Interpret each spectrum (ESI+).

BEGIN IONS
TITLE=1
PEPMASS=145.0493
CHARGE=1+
99.0439 100 C5H7O2+ loss of CH2O2
85.0282 53 C4H5O2+ loss of C2H4O2
71.0490 48 C4H7O+ loss of C2H2O3
69.0334 47 C4H5O+ loss of C2H4O3
145.0494 34 C6H9O4+ precursor
130.9814 34
127.0385 33 C6H7O3+ loss of H2O
81.0332 27 C5H5O+ loss of CH2O2 + H2O
57.0336 22 C3H5O+ loss of C3H4O3
55.9346 22
72.9371 20
97.0283 19 C5H5O2+ loss of CH4O2
113.9638 18
55.0180 17 C3H3O+ loss of C3H6O3
71.0127 15 C3H3O2+ loss of C3H6O2
84.9597 13
90.9480 12
56.9648 12
53.0388 11 C4H5+ loss of C2H4O4
118.9673 11
80.9449 10
56.9423 9
END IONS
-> The ion is C6H9O4+. Confidence 1.00. Retention time: 209 s. CE 60.

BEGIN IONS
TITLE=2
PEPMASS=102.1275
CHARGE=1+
102.1276 100 C6H16N+ precursor
74.0963 19 C4H12N+ loss of C2H4
84.9597 19
58.0651 13 C3H8N+ loss of C3H8
56.9649 11
72.0808 5 C4H10N+ loss of C2H6
74.0600 4
57.0699 2 C4H9+ loss of C2H7N
85.0281 2
60.0447 1
71.9515 1
END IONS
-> C6H16N+; most likely C6H15N as [M+H]+. No structure assigned. Class: Organonitrogen compounds. Confidence 0.99. Retention time: 230 s. CE 60.
Candidates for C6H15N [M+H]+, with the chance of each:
  Triethylamine, CCN(CC)CC (0.43)
  other (0.57)

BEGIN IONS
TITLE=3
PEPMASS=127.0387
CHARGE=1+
109.0283 100 C6H5O2+ loss of H2O
81.0334 83 C5H5O+ loss of CH2O2
127.0389 44 C6H7O3+ precursor
69.0334 24 C4H5O+ loss of C2H2O2
53.0387 19 C4H5+ loss of C2H2O3
55.9345 7
55.0179 6 C3H3O+ loss of C3H4O2
113.0189 5
99.0439 5 C5H7O2+ loss of CO
END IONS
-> The ion is C6H7O3+. Class: Organooxygen compounds. Confidence 1.00. Retention time: 198 s. CE 60.

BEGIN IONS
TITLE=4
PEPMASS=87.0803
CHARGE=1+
69.0698 100 C5H9+ loss of H2O
87.0804 28 C5H11O+ precursor
53.0024 6
57.0701 5 C4H9+ loss of CH2O
59.0493 5 C3H7O+ loss of C2H4
END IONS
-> C5H11O+; most likely C5H10O as [M+H]+. No structure assigned. Confidence 0.99. Retention time: 220 s. CE 60.
Candidates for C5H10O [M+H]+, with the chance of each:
  Cyclopentanol, OC1CCCC1 (0.25)
  2-Methyltetrahydrofuran, CC1CCCO1 (0.05)
  Isoprenol, C=C(C)CCO (0.04)
  Tetrahydropyran, C1CCOCC1 (0.03)
  other (0.63)

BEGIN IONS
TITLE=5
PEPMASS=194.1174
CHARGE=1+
135.0439 100 C8H7O2+ loss of C3H9N
107.0490 69 C7H7O+ loss of C4H9NO
194.1175 56 C11H16NO2+ precursor
53.9392 31
117.9795 20
116.9719 19
58.0651 17 C3H8N+ loss of C8H8O2
147.9657 9
89.9602 9
117.9552 8
165.9764 7
70.9417 7
79.0543 7 C6H7+ loss of C5H9NO2
116.9472 7
58.9427 7
88.9525 7
57.9349 6
103.9395 6
105.0448 5
84.9595 5
95.0495 4 C6H7O+ loss of C5H9NO
END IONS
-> The ion is C11H16NO2+. Confidence 1.00. Retention time: 190 s. CE 60.
Candidates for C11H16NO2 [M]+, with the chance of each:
  (4-carboxyphenyl)methyl-trimethylazanium, C[N+](C)(C)Cc1ccc(C(=O)O)cc1 (0.20)
  other (0.80)

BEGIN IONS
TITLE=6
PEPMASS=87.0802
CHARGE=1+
69.0698 100 C5H9+ loss of H2O
87.0804 32 C5H11O+ precursor
59.0491 6 C3H7O+ loss of C2H4
53.0024 5
END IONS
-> C5H11O+; most likely C5H10O as [M+H]+. No structure assigned. Confidence 0.99. Retention time: 202 s. CE 60.
Candidates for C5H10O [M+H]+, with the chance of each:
  Cyclopentanol, OC1CCCC1 (0.25)
  2-Methyltetrahydrofuran, CC1CCCO1 (0.05)
  Isoprenol, C=C(C)CCO (0.04)
  Tetrahydropyran, C1CCOCC1 (0.03)
  other (0.63)

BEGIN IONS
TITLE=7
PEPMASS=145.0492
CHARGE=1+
99.0439 100 C5H7O2+ loss of CH2O2
85.0281 50 C4H5O2+ loss of C2H4O2
69.0334 44 C4H5O+ loss of C2H4O3
71.0490 38 C4H7O+ loss of C2H2O3
130.9818 34
145.0497 31 C6H9O4+ precursor
55.9345 28
127.0387 28 C6H7O3+ loss of H2O
55.0179 24 C3H3O+ loss of C3H6O3
57.0336 24 C3H5O+ loss of C3H4O3
72.9371 22
53.0388 19 C4H5+ loss of C2H4O4
97.0284 19 C5H5O2+ loss of CH4O2
113.9636 18
81.0335 17 C5H5O+ loss of CH2O2 + H2O
90.9478 16
84.9596 15
56.9423 12
116.9656 10
128.9509 10
71.0127 9 C3H3O2+ loss of C3H6O2
98.9559 8
END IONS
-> The ion is C6H9O4+. Confidence 1.00. Retention time: 200 s. CE 60.

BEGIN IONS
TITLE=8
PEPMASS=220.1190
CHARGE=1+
136.0617 100 C5H6N5+ protonated adenine
220.1190 25 C10H14N5O+ precursor
119.0351 16 C5H3N4+ (*c1ncnc2nc[nH]c12)
148.0618 12 C6H6N5+ (*CNc1ncnc2nc[nH]c12)
202.1086 11 C10H12N5+ loss of H2O
137.0457 5
185.0816 5 C10H9N4+ loss of H2O + NH3
END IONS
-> [M+H]+, C10H13N5O, CC(=CCNc1ncnc2nc[nH]c12)CO, Zeatin [level 2]. Compound class: Organoheterocyclic compounds / Imidazopyrimidines. Retention time: 204 s. CE 60.

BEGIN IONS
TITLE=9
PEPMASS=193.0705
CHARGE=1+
83.0490 100 C5H7O+ loss of C2H6O5
95.0490 85 C6H7O+ loss of CH6O5
111.0439 68 C6H7O2+ loss of CH6O4
69.0334 50 C4H5O+ loss of C3H8O5
129.0541 46 C6H9O3+ loss of CH2O2 + H2O
135.0442 35
65.0386 33 C5H5+ loss of C2H8O6
67.0541 30 C5H7+ loss of C2H6O6
53.9392 29
105.0449 25
55.0544 25 C4H7+ loss of C3H6O6
116.9718 24
139.0392 21 C7H7O3+ loss of 3 H2O
147.0656 20 C6H11O4+ loss of CH2O2
117.9797 20
93.0335 18 C6H5O+ loss of CH8O5
85.0283 17 C4H5O2+ loss of C3H8O4
105.0697 15
107.0491 14
117.9552 12
133.0649 10
89.9602 10
END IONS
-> Tentative: Quinic acid (C7H12O6, [M+H]+), O=C(O)C1(O)CC(O)C(O)C(O)C1, or a close isomer. (Organooxygen compounds). Retention time: 232 s. CE 60.

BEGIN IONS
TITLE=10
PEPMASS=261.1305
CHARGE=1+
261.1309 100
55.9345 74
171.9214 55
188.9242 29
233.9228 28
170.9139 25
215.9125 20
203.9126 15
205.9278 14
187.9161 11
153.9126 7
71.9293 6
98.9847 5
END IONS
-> No annotation. Retention time: 212 s. CE 60.

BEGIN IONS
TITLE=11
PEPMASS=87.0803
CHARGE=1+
69.0698 100 C5H9+ loss of H2O
87.0803 33 C5H11O+ precursor
57.0701 6 C4H9+ loss of CH2O
67.0542 4
53.0024 4
END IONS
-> C5H11O+; most likely C5H10O as [M+H]+. No structure assigned. Confidence 0.99. Retention time: 229 s. CE 60.
Candidates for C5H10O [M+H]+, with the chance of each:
  Cyclopentanol, OC1CCCC1 (0.25)
  2-Methyltetrahydrofuran, CC1CCCO1 (0.05)
  Isoprenol, C=C(C)CCO (0.04)
  Tetrahydropyran, C1CCOCC1 (0.03)
  other (0.63)

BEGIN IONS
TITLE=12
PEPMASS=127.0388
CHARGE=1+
109.0283 100 C6H5O2+ loss of H2O
81.0334 76 C5H5O+ loss of CH2O2
127.0389 44 C6H7O3+ precursor
69.0334 22 C4H5O+ loss of C2H2O2
53.0387 19 C4H5+ loss of C2H2O3
99.0439 6 C5H7O2+ loss of CO
55.9344 6
71.0490 5 C4H7O+ loss of C2O2
113.0187 4
END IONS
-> The ion is C6H7O3+. Class: Organooxygen compounds. Confidence 1.00. Retention time: 216 s. CE 60.

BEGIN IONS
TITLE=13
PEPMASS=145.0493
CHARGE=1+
99.0439 100 C5H7O2+ loss of CH2O2
85.0283 54 C4H5O2+ loss of C2H4O2
130.9817 50
69.0334 47 C4H5O+ loss of C2H4O3
71.0490 43 C4H7O+ loss of C2H2O3
55.9345 36
127.0389 33 C6H7O3+ loss of H2O
72.9370 29
57.0335 22 C3H5O+ loss of C3H4O3
81.0333 22 C5H5O+ loss of CH2O2 + H2O
97.0283 22 C5H5O2+ loss of CH4O2
113.9637 21
145.0495 21 C6H9O4+ precursor
55.0180 20 C3H3O+ loss of C3H6O3
53.0388 18 C4H5+ loss of C2H4O4
80.9451 16
116.9661 15
114.9715 13
128.9505 13
84.9597 12
90.9475 10
121.9658 10
END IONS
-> The ion is C6H9O4+. Confidence 1.00. Retention time: 191 s. CE 60.

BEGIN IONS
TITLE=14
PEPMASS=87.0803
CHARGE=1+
69.0698 100 C5H9+ loss of H2O
87.0803 28 C5H11O+ precursor
57.0700 5 C4H9+ loss of CH2O
53.0024 5
59.0493 5 C3H7O+ loss of C2H4
69.0335 4
END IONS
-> C5H11O+; most likely C5H10O as [M+H]+. No structure assigned. Confidence 0.99. Retention time: 211 s. CE 60.
Candidates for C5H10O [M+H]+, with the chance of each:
  Cyclopentanol, OC1CCCC1 (0.25)
  2-Methyltetrahydrofuran, CC1CCCO1 (0.05)
  Isoprenol, C=C(C)CCO (0.04)
  Tetrahydropyran, C1CCOCC1 (0.03)
  other (0.63)

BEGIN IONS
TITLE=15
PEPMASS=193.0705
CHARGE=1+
95.0491 100 C6H7O+ loss of CH6O5
83.0490 88 C5H7O+ loss of C2H6O5
111.0441 67 C6H7O2+ loss of CH6O4
69.0334 57 C4H5O+ loss of C3H8O5
129.0544 47 C6H9O3+ loss of CH2O2 + H2O
53.9392 34
107.0490 31
116.9720 26
135.0441 26
67.0542 24 C5H7+ loss of C2H6O6
65.0386 24 C5H5+ loss of C2H8O6
117.9799 23
93.0336 21 C6H5O+ loss of CH8O5
105.0447 21
85.0283 21 C4H5O2+ loss of C3H8O4
157.0495 18 C7H9O4+ loss of 2 H2O
55.0543 16 C4H7+ loss of C3H6O6
147.0650 15 C6H11O4+ loss of CH2O2
105.0698 13
88.9522 11
139.0394 11 C7H7O3+ loss of 3 H2O
106.0727 10
END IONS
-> [M+H]+ of C7H12O6. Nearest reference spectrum Quinic acid, O=C(O)C1(O)CC(O)C(O)C(O)C1; the fit is partial, so an isomer is as likely. Belongs to Organic oxygen compounds / Organooxygen compounds. Retention time: 202 s. CE 60.

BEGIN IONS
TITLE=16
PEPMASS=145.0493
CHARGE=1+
99.0439 100 C5H7O2+ loss of CH2O2
85.0282 54 C4H5O2+ loss of C2H4O2
69.0335 53 C4H5O+ loss of C2H4O3
71.0490 40 C4H7O+ loss of C2H2O3
145.0497 32 C6H9O4+ precursor
72.9371 29
127.0387 28 C6H7O3+ loss of H2O
130.9822 27
84.9596 25
55.9345 22
55.0180 19 C3H3O+ loss of C3H6O3
57.0337 18 C3H5O+ loss of C3H4O3
113.9638 18
81.0336 17 C5H5O+ loss of CH2O2 + H2O
90.9478 15
53.0387 14 C4H5+ loss of C2H4O4
97.0282 13 C5H5O2+ loss of CH4O2
118.9673 11
56.9424 10
116.9659 9
71.0129 9 C3H3O2+ loss of C3H6O2
128.9509 8
END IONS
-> The ion is C6H9O4+. Confidence 1.00. Retention time: 227 s. CE 60.

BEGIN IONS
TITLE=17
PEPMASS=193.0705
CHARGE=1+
83.0490 100 C5H7O+ loss of C2H6O5
95.0490 79 C6H7O+ loss of CH6O5
111.0439 69 C6H7O2+ loss of CH6O4
69.0333 50 C4H5O+ loss of C3H8O5
129.0544 44 C6H9O3+ loss of CH2O2 + H2O
67.0541 36 C5H7+ loss of C2H6O6
65.0385 27 C5H5+ loss of C2H8O6
53.9392 26
105.0447 25
85.0282 20 C4H5O2+ loss of C3H8O4
139.0389 19 C7H7O3+ loss of 3 H2O
55.0544 19 C4H7+ loss of C3H6O6
135.0441 18
117.9795 17
93.0337 16 C6H5O+ loss of CH8O5
147.9653 13
147.0644 12 C6H11O4+ loss of CH2O2
107.0490 12
116.9718 12
165.9756 11
117.9554 10
89.9604 9
END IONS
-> Level 3: C7H12O6 | [M+H]+ | Quinic acid or isomer | O=C(O)C1(O)CC(O)C(O)C(O)C1. Compound class: Organic oxygen compounds > Organooxygen compounds. Retention time: 223 s. CE 60.

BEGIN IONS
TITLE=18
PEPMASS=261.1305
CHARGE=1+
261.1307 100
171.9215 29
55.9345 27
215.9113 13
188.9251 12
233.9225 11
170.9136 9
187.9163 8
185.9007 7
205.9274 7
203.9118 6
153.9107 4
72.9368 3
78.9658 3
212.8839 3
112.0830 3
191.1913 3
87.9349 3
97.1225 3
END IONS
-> Not annotated. Retention time: 222 s. CE 60.

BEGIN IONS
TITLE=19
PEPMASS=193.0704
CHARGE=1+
83.0490 100 C5H7O+ loss of C2H6O5
95.0491 81 C6H7O+ loss of CH6O5
111.0440 77 C6H7O2+ loss of CH6O4
129.0541 55 C6H9O3+ loss of CH2O2 + H2O
69.0335 48 C4H5O+ loss of C3H8O5
65.0384 38 C5H5+ loss of C2H8O6
67.0542 36 C5H7+ loss of C2H6O6
53.9393 31
135.0441 31
85.0283 29 C4H5O2+ loss of C3H8O4
55.0544 25 C4H7+ loss of C3H6O6
116.9721 23
107.0493 22
93.0335 19 C6H5O+ loss of CH8O5
105.0449 16
117.9791 16
105.0698 16
147.0648 13
97.0284 12 C5H5O2+ loss of C2H8O4
157.0499 12
103.9394 11
121.0283 10 C7H5O2+ loss of H8O4
END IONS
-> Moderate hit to Quinic acid, O=C(O)C1(O)CC(O)C(O)C(O)C1; C7H12O6 as [M+H]+. The formula is firmer than the structure. Class: Organic oxygen compounds / Organooxygen compounds. Retention time: 190 s. CE 60.

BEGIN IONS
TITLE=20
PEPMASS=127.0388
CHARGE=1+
109.0283 100 C6H5O2+ loss of H2O
81.0334 85 C5H5O+ loss of CH2O2
127.0389 46 C6H7O3+ precursor
69.0334 29 C4H5O+ loss of C2H2O2
53.0387 21 C4H5+ loss of C2H2O3
55.9345 9
55.0180 5 C3H3O+ loss of C3H4O2
99.0437 5 C5H7O2+ loss of CO
END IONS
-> The ion is C6H7O3+. Class: Organooxygen compounds. Confidence 1.00. Retention time: 189 s. CE 60.

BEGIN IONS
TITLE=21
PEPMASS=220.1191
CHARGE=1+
136.0617 100 C5H6N5+ loss of C5H8O
220.1190 16 C10H14N5O+ precursor
119.0351 13 C5H3N4+ loss of C5H11NO
202.1088 9 C10H12N5+ loss of H2O
148.0618 6 C6H6N5+ loss of C4H8O
137.0456 5 C5H5N4O+ loss of C5H9N
END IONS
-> Neutral formula C10H13N5O ([M+H]+); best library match Zeatin, SMILES CC(=CCNc1ncnc2nc[nH]c12)CO. Could also be Nc1ncnc2c1ncn2C1CCC(O)C1. (Organoheterocyclic compounds > Imidazopyrimidines). Retention time: 213 s. CE 60.

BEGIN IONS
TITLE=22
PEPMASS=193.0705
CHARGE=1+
83.0490 100 C5H7O+ loss of C2H6O5
95.0490 85 C6H7O+ loss of CH6O5
111.0440 65 C6H7O2+ loss of CH6O4
69.0333 49 C4H5O+ loss of C3H8O5
53.9392 39
65.0385 34 C5H5+ loss of C2H8O6
129.0544 33 C6H9O3+ loss of CH2O2 + H2O
67.0543 29 C5H7+ loss of C2H6O6
55.0543 23 C4H7+ loss of C3H6O6
147.0652 22
135.0438 21
107.0491 20
117.9797 19
105.0447 18
116.9717 16
93.0334 13 C6H5O+ loss of CH8O5
139.0382 13 C7H7O3+ loss of 3 H2O
147.9655 12
85.0282 12 C4H5O2+ loss of C3H8O4
59.0493 12
115.0546 10
77.0383 10
END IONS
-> C7H12O6, [M+H]+: Quinic acid or an isomer (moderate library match). O=C(O)C1(O)CC(O)C(O)C(O)C1. Class: Organic oxygen compounds > Organooxygen compounds. Retention time: 213 s. CE 60.

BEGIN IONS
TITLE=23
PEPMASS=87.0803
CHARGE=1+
69.0698 100 C5H9+ loss of H2O
87.0803 33 C5H11O+ precursor
53.0024 7
69.0334 6
59.0492 4 C3H7O+ loss of C2H4
END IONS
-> C5H11O+; most likely C5H10O as [M+H]+. No structure assigned. Confidence 0.99. Retention time: 193 s. CE 60.
Candidates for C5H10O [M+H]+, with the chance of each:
  Cyclopentanol, OC1CCCC1 (0.25)
  2-Methyltetrahydrofuran, CC1CCCO1 (0.05)
  Isoprenol, C=C(C)CCO (0.04)
  Tetrahydropyran, C1CCOCC1 (0.03)
  other (0.63)

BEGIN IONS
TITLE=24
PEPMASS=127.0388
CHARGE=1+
109.0283 100 C6H5O2+ loss of H2O
81.0334 84 C5H5O+ loss of CH2O2
127.0389 47 C6H7O3+ precursor
69.0334 22 C4H5O+ loss of C2H2O2
53.0387 20 C4H5+ loss of C2H2O3
55.9345 6
81.0698 5
99.0438 5 C5H7O2+ loss of CO
55.0178 4 C3H3O+ loss of C3H4O2
113.0188 4
END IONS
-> The ion is C6H7O3+. Class: Organooxygen compounds. Confidence 1.00. Retention time: 207 s. CE 60.

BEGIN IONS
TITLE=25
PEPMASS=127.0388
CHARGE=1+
109.0283 100 C6H5O2+ loss of H2O
81.0334 81 C5H5O+ loss of CH2O2
127.0388 45 C6H7O3+ precursor
69.0334 22 C4H5O+ loss of C2H2O2
53.0387 19 C4H5+ loss of C2H2O3
55.9345 5
71.0491 5 C4H7O+ loss of C2O2
55.0180 5 C3H3O+ loss of C3H4O2
113.0187 5
81.0697 4
99.0438 4 C5H7O2+ loss of CO
END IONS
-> The ion is C6H7O3+. Class: Organooxygen compounds. Confidence 1.00. Retention time: 225 s. CE 60.

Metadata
MS platform: Thermo Q Exactive Orbitrap
Run type: standard
Material: cytokinins mix
Method: positive mode
Sample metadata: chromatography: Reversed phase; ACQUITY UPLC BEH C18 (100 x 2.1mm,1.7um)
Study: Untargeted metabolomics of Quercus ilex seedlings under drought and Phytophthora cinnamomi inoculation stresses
